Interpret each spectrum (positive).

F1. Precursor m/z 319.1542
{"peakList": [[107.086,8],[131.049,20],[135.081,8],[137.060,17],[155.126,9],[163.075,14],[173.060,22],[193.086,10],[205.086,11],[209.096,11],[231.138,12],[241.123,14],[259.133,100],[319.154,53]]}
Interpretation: The ion is C18H23O5+. Eluted at 9.0 min.
Peak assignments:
- 107.086 = C8H11+
- 131.049 = C9H7O+
- 135.081 = C9H11O+
- 137.060 = C8H9O2+
- 163.075 = C10H11O2+
- 173.060 = C11H9O2+
- 193.086 = C11H13O3+
- 205.086 = C12H13O3+
- 209.096 = C15H13O+
- 231.138 = C15H19O2+ (loss of C3H4O3)
- 241.123 = C16H17O2+ (loss of C2H6O3)
- 259.133 = C16H19O3+ (loss of C2H4O2)
- 319.154 = C18H23O5+ precursor

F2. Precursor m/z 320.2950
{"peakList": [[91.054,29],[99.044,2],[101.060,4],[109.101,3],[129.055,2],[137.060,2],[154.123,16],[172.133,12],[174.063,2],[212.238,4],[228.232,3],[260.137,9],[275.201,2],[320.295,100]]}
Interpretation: The ion is C21H38NO+. Eluted at 9.0 min.
Peak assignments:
- 91.054 = C7H7+
- 109.101 = C8H13+
- 154.123 = C9H16NO+
- 212.238 = C14H30N+
- 228.232 = C14H30NO+ (loss of C7H8)
- 320.295 = C21H38NO+ precursor

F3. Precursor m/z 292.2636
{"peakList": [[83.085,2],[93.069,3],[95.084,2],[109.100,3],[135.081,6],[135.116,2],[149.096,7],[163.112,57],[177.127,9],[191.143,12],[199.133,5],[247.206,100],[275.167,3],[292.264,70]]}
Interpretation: The ion is C19H34NO+. Likely class: Benzene and substituted derivatives. Eluted at 9.0 min.
Peak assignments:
- 135.081 = C9H11O+
- 149.096 = C10H13O+
- 163.112 = C11H15O+
- 177.127 = C12H17O+
- 191.143 = C13H19O+
- 247.206 = C17H27O+ (loss of C2H7N)
- 292.264 = C19H34NO+ precursor

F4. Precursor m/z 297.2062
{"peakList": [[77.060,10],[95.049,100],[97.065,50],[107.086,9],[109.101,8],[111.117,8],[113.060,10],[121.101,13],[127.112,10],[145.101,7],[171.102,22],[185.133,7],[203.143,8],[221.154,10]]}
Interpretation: The ion is C17H29O4+. Eluted at 9.0 min.
Peak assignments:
- 77.060 = C3H9O2+
- 95.049 = C6H7O+
- 97.065 = C6H9O+
- 107.086 = C8H11+
- 109.101 = C8H13+
- 111.117 = C8H15+
- 113.060 = C6H9O2+
- 121.101 = C9H13+
- 127.112 = C8H15O+
- 145.101 = C11H13+
- 171.102 = C9H15O3+
- 185.133 = C14H17+
- 203.143 = C14H19O+ (loss of C3H10O3)
- 221.154 = C14H21O2+ (loss of C3H8O2)

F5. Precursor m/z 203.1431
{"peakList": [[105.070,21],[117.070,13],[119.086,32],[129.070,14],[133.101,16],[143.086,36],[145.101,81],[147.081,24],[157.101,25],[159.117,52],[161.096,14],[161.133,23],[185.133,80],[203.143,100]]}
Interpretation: The ion is C14H19O+. Eluted at 9.0 min.
Peak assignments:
- 105.070 = C8H9+ (loss of C6H10O)
- 117.070 = C9H9+ (loss of C5H10O)
- 119.086 = C9H11+ (loss of C5H8O)
- 129.070 = C10H9+ (loss of C4H10O)
- 133.101 = C10H13+ (loss of C4H6O)
- 143.086 = C11H11+ (loss of C3H8O)
- 145.101 = C11H13+ (loss of C3H6O)
- 147.081 = C10H11O+ (loss of C4H8)
- 157.101 = C12H13+ (loss of C2H6O)
- 159.117 = C12H15+ (loss of C2H4O)
- 161.096 = C11H13O+ (loss of C3H6)
- 161.133 = C12H17+ (loss of C2H2O)
- 185.133 = C14H17+ (loss of H2O)
- 203.143 = C14H19O+ precursor

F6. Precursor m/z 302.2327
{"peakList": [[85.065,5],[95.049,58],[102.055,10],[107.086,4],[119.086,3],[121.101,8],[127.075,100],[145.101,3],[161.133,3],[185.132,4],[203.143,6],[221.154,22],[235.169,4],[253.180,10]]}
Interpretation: The ion is C16H32NO4+. Eluted at 9.0 min.
Peak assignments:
- 85.065 = C5H9O+
- 95.049 = C6H7O+
- 121.101 = C9H13+
- 127.075 = C7H11O2+
- 185.132 = C14H17+
- 203.143 = C14H19O+ (loss of C2H13NO3)
- 221.154 = C14H21O2+ (loss of C2H11NO2)
- 253.180 = C15H25O3+ (loss of CH7NO)

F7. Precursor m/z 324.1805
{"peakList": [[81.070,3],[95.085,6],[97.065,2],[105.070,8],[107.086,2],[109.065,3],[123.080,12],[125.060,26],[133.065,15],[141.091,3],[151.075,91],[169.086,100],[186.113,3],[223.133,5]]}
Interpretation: The ion is C17H26NO5+. Eluted at 9.1 min.
Peak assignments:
- 95.085 = C7H11+
- 105.070 = C8H9+
- 123.080 = C8H11O+
- 125.060 = C7H9O2+
- 133.065 = C9H9O+
- 151.075 = C9H11O2+
- 169.086 = C9H13O3+
- 223.133 = C13H19O3+

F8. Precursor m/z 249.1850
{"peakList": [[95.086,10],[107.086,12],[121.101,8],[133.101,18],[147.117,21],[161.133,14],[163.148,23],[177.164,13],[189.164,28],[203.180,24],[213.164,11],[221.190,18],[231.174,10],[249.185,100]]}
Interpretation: The ion is C16H25O2+. Eluted at 9.1 min.
Peak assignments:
- 95.086 = C7H11+
- 107.086 = C8H11+
- 121.101 = C9H13+
- 133.101 = C10H13+
- 147.117 = C11H15+
- 161.133 = C12H17+ (loss of C4H8O2)
- 163.148 = C12H19+ (loss of C4H6O2)
- 177.164 = C13H21+ (loss of C3H4O2)
- 189.164 = C14H21+ (loss of C2H4O2)
- 203.180 = C15H23+ (loss of CH2O2)
- 213.164 = C16H21+ (loss of 2 H2O)
- 221.190 = C15H25O+ (loss of CO)
- 231.174 = C16H23O+ (loss of H2O)
- 249.185 = C16H25O2+ precursor

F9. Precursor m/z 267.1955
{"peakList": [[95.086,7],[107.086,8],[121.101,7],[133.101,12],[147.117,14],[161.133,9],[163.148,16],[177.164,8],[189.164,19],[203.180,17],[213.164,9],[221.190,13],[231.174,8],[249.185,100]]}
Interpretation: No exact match. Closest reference: 12,15-dihydroxy-7-methyl-8-oxabicyclo[11.3.0]hexadeca-2,10-dien-9-one, CC1CCCC=CC2CC(O)CC2C(O)C=CC(=O)O1 ([M+H-H2O]+ 263.1642), shifted by +4.0313 (+H4). Ion formula C16H27O3+. Probably four more hydrogens; the site is not known. The link is tentative. Eluted at 9.1 min.
Peak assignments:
- 95.086 = C7H11+
- 107.086 = C8H11+
- 121.101 = C9H13+
- 133.101 = C10H13+
- 147.117 = C11H15+
- 161.133 = C12H17+
- 163.148 = C12H19+
- 177.164 = C13H21+ (loss of C3H6O3)
- 189.164 = C14H21+ (loss of C2H6O3)
- 203.180 = C15H23+ (loss of CH2O2 + H2O)
- 213.164 = C16H21+ (loss of 3 H2O)
- 221.190 = C15H25O+ (loss of CH2O2)
- 231.174 = C16H23O+ (loss of 2 H2O)
- 249.185 = C16H25O2+ (loss of H2O)

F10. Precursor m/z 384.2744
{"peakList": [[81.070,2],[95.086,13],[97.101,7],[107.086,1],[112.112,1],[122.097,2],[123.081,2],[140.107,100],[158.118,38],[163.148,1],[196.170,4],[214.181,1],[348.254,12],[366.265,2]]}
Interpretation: Likely formula C21H37NO5 ([M+H]+, ion C21H38NO5+). Eluted at 9.1 min.
Peak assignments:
- 95.086 = C7H11+
- 97.101 = C7H13+
- 140.107 = C8H14NO+
- 158.118 = C8H16NO2+
- 348.254 = C21H34NO3+ (loss of 2 H2O)
Candidates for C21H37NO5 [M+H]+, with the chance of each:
- O=C(O)CCCCCCCCCCCC(=O)NCC1CCC(C(=O)O)CC1 (in silico) (12%)
- none of these (88%)

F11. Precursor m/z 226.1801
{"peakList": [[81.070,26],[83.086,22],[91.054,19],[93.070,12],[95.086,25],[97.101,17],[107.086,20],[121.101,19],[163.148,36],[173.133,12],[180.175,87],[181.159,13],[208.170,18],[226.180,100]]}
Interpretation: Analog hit: Brassylic acid | O=C(O)CCCCCCCCCCCC(=O)O | [M+H-H2O]+ | delta -0.9840 | +HN -O. That gives C13H24NO2+. Probably O replaced by NH (such as acid to amide); the site is not known. The formula is firmer than the structure. Eluted at 9.2 min.
Peak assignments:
- 81.070 = C6H9+
- 83.086 = C6H11+
- 91.054 = C7H7+
- 93.070 = C7H9+
- 95.086 = C7H11+
- 97.101 = C7H13+
- 107.086 = C8H11+
- 121.101 = C9H13+
- 163.148 = C12H19+ (loss of CH5NO2)
- 173.133 = C13H17+ (loss of 2 H2O + NH3)
- 180.175 = C12H22N+ (loss of CH2O2)
- 181.159 = C12H21O+ (loss of CH3NO)
- 208.170 = C13H22NO+ (loss of H2O)
- 226.180 = C13H24NO2+ precursor

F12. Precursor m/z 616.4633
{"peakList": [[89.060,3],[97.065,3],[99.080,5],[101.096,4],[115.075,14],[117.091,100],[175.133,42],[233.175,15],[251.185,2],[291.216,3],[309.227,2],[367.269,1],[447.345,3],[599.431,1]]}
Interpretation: [M+NH4]+ of C30H62O11: PPG (10), CC(O)COC(C)COC(C)COC(C)COC(C)COC(C)COC(C)COC(C)COC(C)COC(C)CO, or an isomer much like it. Likely class: Organooxygen compounds. Eluted at 9.2 min.
Peak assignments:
- 99.080 = C6H11O+
- 101.096 = C6H13O+
- 115.075 = C6H11O2+
- 117.091 = C6H13O2+
- 175.133 = C9H19O3+
- 233.175 = C12H25O4+
Candidates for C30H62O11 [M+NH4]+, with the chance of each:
- PPG (10), CC(O)COC(C)COC(C)COC(C)COC(C)COC(C)COC(C)COC(C)COC(C)COC(C)CO (48%)
- CC(O)COC(C)COC(C)COC(C)COC(C)COCC(C)OCC(C)OCC(C)OCC(C)OCC(C)O (10%)
- none of these (42%)

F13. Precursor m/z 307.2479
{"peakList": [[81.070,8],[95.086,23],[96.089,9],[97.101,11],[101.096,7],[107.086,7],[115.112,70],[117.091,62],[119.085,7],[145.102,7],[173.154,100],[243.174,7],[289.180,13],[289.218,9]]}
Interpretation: Likely formula C16H34O5 ([M+H]+, ion C16H35O5+). Eluted at 9.2 min.
Peak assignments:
- 81.070 = C6H9+
- 95.086 = C7H11+
- 97.101 = C7H13+
- 101.096 = C6H13O+
- 107.086 = C8H11+
- 115.112 = C7H15O+
- 117.091 = C6H13O2+
- 119.085 = C9H11+
- 145.102 = C11H13+
- 173.154 = C10H21O2+

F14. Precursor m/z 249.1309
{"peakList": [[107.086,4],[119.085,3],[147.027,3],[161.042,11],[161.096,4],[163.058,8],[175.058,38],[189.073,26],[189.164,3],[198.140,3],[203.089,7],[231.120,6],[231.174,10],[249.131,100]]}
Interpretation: The ion is C15H21OS+. Eluted at 9.3 min.
Peak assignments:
- 107.086 = C8H11+
- 119.085 = C9H11+
- 147.027 = C9H7S+
- 161.042 = C10H9S+ (loss of C5H12O)
- 161.096 = C11H13O+ (loss of C4H8S)
- 163.058 = C10H11S+ (loss of C5H10O)
- 175.058 = C11H11S+ (loss of C4H10O)
- 189.073 = C12H13S+ (loss of C3H8O)
- 189.164 = C14H21+ (loss of COS)
- 203.089 = C13H15S+ (loss of C2H6O)
- 231.120 = C15H19S+ (loss of H2O)
- 249.131 = C15H21OS+ precursor

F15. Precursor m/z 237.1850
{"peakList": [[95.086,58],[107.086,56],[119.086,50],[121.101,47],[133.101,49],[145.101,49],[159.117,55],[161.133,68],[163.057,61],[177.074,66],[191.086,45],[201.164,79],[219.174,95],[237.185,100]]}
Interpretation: The ion is C15H25O2+. Eluted at 9.3 min.
Peak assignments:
- 95.086 = C7H11+
- 107.086 = C8H11+
- 119.086 = C9H11+
- 121.101 = C9H13+
- 133.101 = C10H13+
- 159.117 = C12H15+ (loss of C3H10O2)
- 161.133 = C12H17+ (loss of C3H8O2)
- 201.164 = C15H21+ (loss of 2 H2O)
- 219.174 = C15H23O+ (loss of H2O)
- 237.185 = C15H25O2+ precursor

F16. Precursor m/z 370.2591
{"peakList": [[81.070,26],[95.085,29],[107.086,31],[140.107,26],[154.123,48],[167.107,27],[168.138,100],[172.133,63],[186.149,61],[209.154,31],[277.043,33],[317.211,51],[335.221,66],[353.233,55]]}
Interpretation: The ion is C20H36NO5+. Eluted at 9.3 min.
Peak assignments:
- 81.070 = C6H9+
- 95.085 = C7H11+
- 107.086 = C8H11+
- 154.123 = C9H16NO+
- 167.107 = C10H15O2+
- 168.138 = C10H18NO+
- 172.133 = C9H18NO2+
- 186.149 = C10H20NO2+
- 209.154 = C13H21O2+
- 317.211 = C20H29O3+ (loss of 2 H2O + NH3)
- 335.221 = C20H31O4+ (loss of H2O + NH3)
- 353.233 = C20H33O5+ (loss of NH3)

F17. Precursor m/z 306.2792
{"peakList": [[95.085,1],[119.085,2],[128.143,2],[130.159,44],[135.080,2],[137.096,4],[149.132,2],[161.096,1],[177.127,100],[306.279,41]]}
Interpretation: Likely formula C20H35NO ([M+H]+, ion C20H36NO+). Likely class: Benzene and substituted derivatives. Eluted at 9.3 min.
Peak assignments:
- 130.159 = C8H20N+
- 177.127 = C12H17O+
- 306.279 = C20H36NO+ precursor
Candidates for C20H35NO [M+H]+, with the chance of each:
- 2-tert-butyl-6-[(dibutylamino)methyl]-4-methylphenol, CCCCN(CCCC)Cc1cc(C)cc(C(C)(C)C)c1O (34%)
- 2-tert-butyl-4-[(dibutylamino)methyl]-6-methylphenol, CCCCN(CCCC)Cc1cc(C)c(O)c(C(C)(C)C)c1 (4%)
- none of these (62%)

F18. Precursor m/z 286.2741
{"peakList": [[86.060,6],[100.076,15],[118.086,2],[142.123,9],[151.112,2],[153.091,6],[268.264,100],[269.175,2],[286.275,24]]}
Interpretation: Likely formula C17H35NO2 ([M+H]+, ion C17H36NO2+). Eluted at 9.3 min.
Peak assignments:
- 86.060 = C4H8NO+
- 100.076 = C5H10NO+
- 142.123 = C8H16NO+
- 268.264 = C17H34NO+ (loss of H2O)
- 286.275 = C17H36NO2+ precursor

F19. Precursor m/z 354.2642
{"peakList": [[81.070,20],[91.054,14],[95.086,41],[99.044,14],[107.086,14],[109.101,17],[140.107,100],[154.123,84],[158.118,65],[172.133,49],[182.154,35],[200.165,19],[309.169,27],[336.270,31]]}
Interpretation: The ion is C20H36NO4+. Eluted at 9.3 min.
Peak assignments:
- 81.070 = C6H9+
- 91.054 = C7H7+
- 95.086 = C7H11+
- 99.044 = C5H7O2+
- 107.086 = C8H11+
- 109.101 = C8H13+
- 154.123 = C9H16NO+
- 158.118 = C8H16NO2+
- 172.133 = C9H18NO2+
- 182.154 = C11H20NO+
- 200.165 = C11H22NO2+

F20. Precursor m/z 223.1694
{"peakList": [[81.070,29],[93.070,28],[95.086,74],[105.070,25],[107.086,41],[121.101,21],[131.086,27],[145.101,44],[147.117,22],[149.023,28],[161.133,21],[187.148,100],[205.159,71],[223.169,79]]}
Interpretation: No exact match. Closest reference: 5-hydroxyculmorin, CC1(C)C(O)CCC2(C)C3C(O)CC2(C)C(O)C31 ([M+H-H2O]+ 237.1849), shifted by -14.0157 (-CH2). Ion formula C14H23O2+. The formula is firmer than the structure. Eluted at 9.3 min.
Peak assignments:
- 81.070 = C6H9+
- 93.070 = C7H9+
- 95.086 = C7H11+
- 105.070 = C8H9+
- 107.086 = C8H11+
- 121.101 = C9H13+
- 145.101 = C11H13+ (loss of C3H10O2)
- 147.117 = C11H15+ (loss of C3H8O2)
- 161.133 = C12H17+ (loss of C2H6O2)
- 187.148 = C14H19+ (loss of 2 H2O)
- 205.159 = C14H21O+ (loss of H2O)
- 223.169 = C14H23O2+ precursor

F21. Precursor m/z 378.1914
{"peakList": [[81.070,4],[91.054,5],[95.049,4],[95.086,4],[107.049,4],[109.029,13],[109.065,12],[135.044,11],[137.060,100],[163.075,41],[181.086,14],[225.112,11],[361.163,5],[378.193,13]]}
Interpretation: The ion is C20H28NO6+. Likely class: Organooxygen compounds. Eluted at 9.3 min.
Peak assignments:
- 81.070 = C6H9+
- 91.054 = C7H7+
- 95.049 = C6H7O+
- 95.086 = C7H11+
- 107.049 = C7H7O+
- 109.029 = C6H5O2+
- 109.065 = C7H9O+
- 135.044 = C8H7O2+
- 137.060 = C8H9O2+
- 163.075 = C10H11O2+
- 181.086 = C10H13O3+
- 225.112 = C12H17O4+
- 378.193 = C20H28NO6+ precursor

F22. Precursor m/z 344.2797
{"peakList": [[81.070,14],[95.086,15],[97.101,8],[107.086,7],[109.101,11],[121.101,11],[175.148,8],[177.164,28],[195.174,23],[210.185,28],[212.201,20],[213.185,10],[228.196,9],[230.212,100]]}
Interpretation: The ion is C19H38NO4+. Eluted at 9.3 min.
Peak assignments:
- 81.070 = C6H9+
- 95.086 = C7H11+
- 97.101 = C7H13+
- 107.086 = C8H11+
- 109.101 = C8H13+
- 121.101 = C9H13+
- 175.148 = C13H19+
- 177.164 = C13H21+
- 195.174 = C13H23O+
- 210.185 = C13H24NO+
- 212.201 = C13H26NO+
- 213.185 = C13H25O2+
- 228.196 = C13H26NO2+
- 230.212 = C13H28NO2+

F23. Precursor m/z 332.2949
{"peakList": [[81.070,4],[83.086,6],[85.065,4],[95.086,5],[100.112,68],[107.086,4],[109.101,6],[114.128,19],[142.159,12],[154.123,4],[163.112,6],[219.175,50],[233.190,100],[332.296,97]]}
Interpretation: Likely formula C22H37NO ([M+H]+, ion C22H38NO+). Eluted at 9.4 min.
Peak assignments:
- 81.070 = C6H9+
- 83.086 = C6H11+
- 85.065 = C5H9O+
- 95.086 = C7H11+
- 100.112 = C6H14N+
- 107.086 = C8H11+
- 109.101 = C8H13+
- 114.128 = C7H16N+
- 142.159 = C9H20N+
- 163.112 = C11H15O+
- 219.175 = C15H23O+
- 233.190 = C16H25O+ (loss of C6H13N)
- 332.296 = C22H38NO+ precursor

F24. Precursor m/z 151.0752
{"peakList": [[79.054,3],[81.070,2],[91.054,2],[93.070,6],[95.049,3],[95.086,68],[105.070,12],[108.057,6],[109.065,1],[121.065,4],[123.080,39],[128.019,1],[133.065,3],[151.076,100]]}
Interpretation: The ion is C9H11O2+. May be an in-source fragment. Eluted at 9.4 min.
Peak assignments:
- 79.054 = C6H7+ (loss of C3H4O2)
- 93.070 = C7H9+ (loss of C2H2O2)
- 95.049 = C6H7O+ (loss of C3H4O)
- 95.086 = C7H11+ (loss of C2O2)
- 105.070 = C8H9+ (loss of CH2O2)
- 121.065 = C8H9O+ (loss of CH2O)
- 123.080 = C8H11O+ (loss of CO)
- 151.076 = C9H11O2+ precursor

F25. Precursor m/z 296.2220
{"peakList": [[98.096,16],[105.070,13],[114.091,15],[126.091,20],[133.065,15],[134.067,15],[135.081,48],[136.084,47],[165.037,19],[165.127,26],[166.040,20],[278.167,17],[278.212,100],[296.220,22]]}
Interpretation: The ion is C17H30NO3+. Eluted at 9.4 min.
Peak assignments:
- 98.096 = C6H12N+
- 105.070 = C8H9+
- 114.091 = C6H12NO+
- 126.091 = C7H12NO+
- 133.065 = C9H9O+
- 135.081 = C9H11O+
- 165.127 = C11H17O+
- 278.212 = C17H28NO2+ (loss of H2O)
- 296.220 = C17H30NO3+ precursor

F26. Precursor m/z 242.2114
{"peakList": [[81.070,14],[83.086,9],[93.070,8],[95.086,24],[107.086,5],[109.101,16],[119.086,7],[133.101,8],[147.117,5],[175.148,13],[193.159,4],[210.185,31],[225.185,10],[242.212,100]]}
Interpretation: The ion is C14H28NO2+. Eluted at 9.4 min.
Peak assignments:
- 81.070 = C6H9+
- 83.086 = C6H11+
- 93.070 = C7H9+
- 95.086 = C7H11+
- 107.086 = C8H11+
- 109.101 = C8H13+
- 119.086 = C9H11+
- 133.101 = C10H13+
- 147.117 = C11H15+ (loss of C3H13NO2)
- 175.148 = C13H19+ (loss of CH9NO2)
- 193.159 = C13H21O+ (loss of CH7NO)
- 210.185 = C13H24NO+ (loss of CH4O)
- 225.185 = C14H25O2+ (loss of NH3)
- 242.212 = C14H28NO2+ precursor

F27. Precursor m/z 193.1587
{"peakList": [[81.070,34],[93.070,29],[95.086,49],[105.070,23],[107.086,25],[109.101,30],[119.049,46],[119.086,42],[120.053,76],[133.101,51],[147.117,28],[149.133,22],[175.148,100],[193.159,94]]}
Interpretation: The ion is C13H21O+. May be an in-source fragment. Eluted at 9.5 min.
Peak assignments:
- 81.070 = C6H9+
- 93.070 = C7H9+
- 95.086 = C7H11+ (loss of C6H10O)
- 105.070 = C8H9+ (loss of C5H12O)
- 107.086 = C8H11+ (loss of C5H10O)
- 109.101 = C8H13+ (loss of C5H8O)
- 119.086 = C9H11+ (loss of C4H10O)
- 133.101 = C10H13+ (loss of C3H8O)
- 147.117 = C11H15+ (loss of C2H6O)
- 149.133 = C11H17+ (loss of C2H4O)
- 175.148 = C13H19+ (loss of H2O)
- 193.159 = C13H21O+ precursor

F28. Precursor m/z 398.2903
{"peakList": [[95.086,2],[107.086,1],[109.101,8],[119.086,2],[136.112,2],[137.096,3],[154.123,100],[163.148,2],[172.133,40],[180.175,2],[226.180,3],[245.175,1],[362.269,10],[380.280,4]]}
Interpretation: Likely formula C22H39NO5 ([M+H]+, ion C22H40NO5+). Likely class: Fatty Acyls. Eluted at 9.5 min.
Peak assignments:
- 109.101 = C8H13+
- 154.123 = C9H16NO+
- 172.133 = C9H18NO2+
- 362.269 = C22H36NO3+ (loss of 2 H2O)
- 380.280 = C22H38NO4+ (loss of H2O)
Candidates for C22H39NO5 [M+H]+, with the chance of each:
- O=C(O)CCCCCCCCCCCC(=O)NCC1(CC(=O)O)CCCCC1 (in silico) (10%)
- none of these (90%)

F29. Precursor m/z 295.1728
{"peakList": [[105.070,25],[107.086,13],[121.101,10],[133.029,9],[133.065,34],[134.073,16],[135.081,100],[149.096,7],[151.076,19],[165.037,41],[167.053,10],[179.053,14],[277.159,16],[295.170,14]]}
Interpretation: The ion is C17H27O2S+. Eluted at 9.5 min.
Peak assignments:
- 105.070 = C8H9+
- 107.086 = C8H11+
- 121.101 = C9H13+
- 133.029 = C8H5O2+
- 133.065 = C9H9O+
- 134.073 = C9H10O+•
- 135.081 = C9H11O+
- 149.096 = C10H13O+
- 151.076 = C9H11O2+
- 165.037 = C9H9OS+
- 167.053 = C9H11OS+
- 179.053 = C10H11OS+
- 295.170 = C17H27O2S+ precursor

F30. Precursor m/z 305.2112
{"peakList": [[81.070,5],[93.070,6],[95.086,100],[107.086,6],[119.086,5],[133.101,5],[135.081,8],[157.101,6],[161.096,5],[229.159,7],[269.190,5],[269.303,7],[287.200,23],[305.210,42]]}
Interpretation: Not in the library, but it fragments like Isopetasol (CC(C)=C1CC2(C)C(=CC1=O)CCC(O)C2C) offset by +70.0419 = +C4H6O. So [M+H]+ of C19H28O3. The formula is firmer than the structure. Eluted at 9.5 min.
Peak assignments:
- 81.070 = C6H9+
- 93.070 = C7H9+
- 95.086 = C7H11+
- 107.086 = C8H11+
- 119.086 = C9H11+
- 133.101 = C10H13+
- 135.081 = C9H11O+
- 157.101 = C12H13+
- 161.096 = C11H13O+
- 229.159 = C16H21O+ (loss of C3H8O2)
- 269.190 = C19H25O+ (loss of 2 H2O)
- 287.200 = C19H27O2+ (loss of H2O)
- 305.210 = C19H29O3+ precursor

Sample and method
Source given for the study: environmental samples
Mass spectrometer: Q Exactive
Study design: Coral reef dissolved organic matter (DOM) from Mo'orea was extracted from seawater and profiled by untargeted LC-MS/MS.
Method: Q Exactive LC-MS/MS, PPL extract
Setting: coral reef, Mo'orea
Material: seawater DOM (PPL extract)
Dataset: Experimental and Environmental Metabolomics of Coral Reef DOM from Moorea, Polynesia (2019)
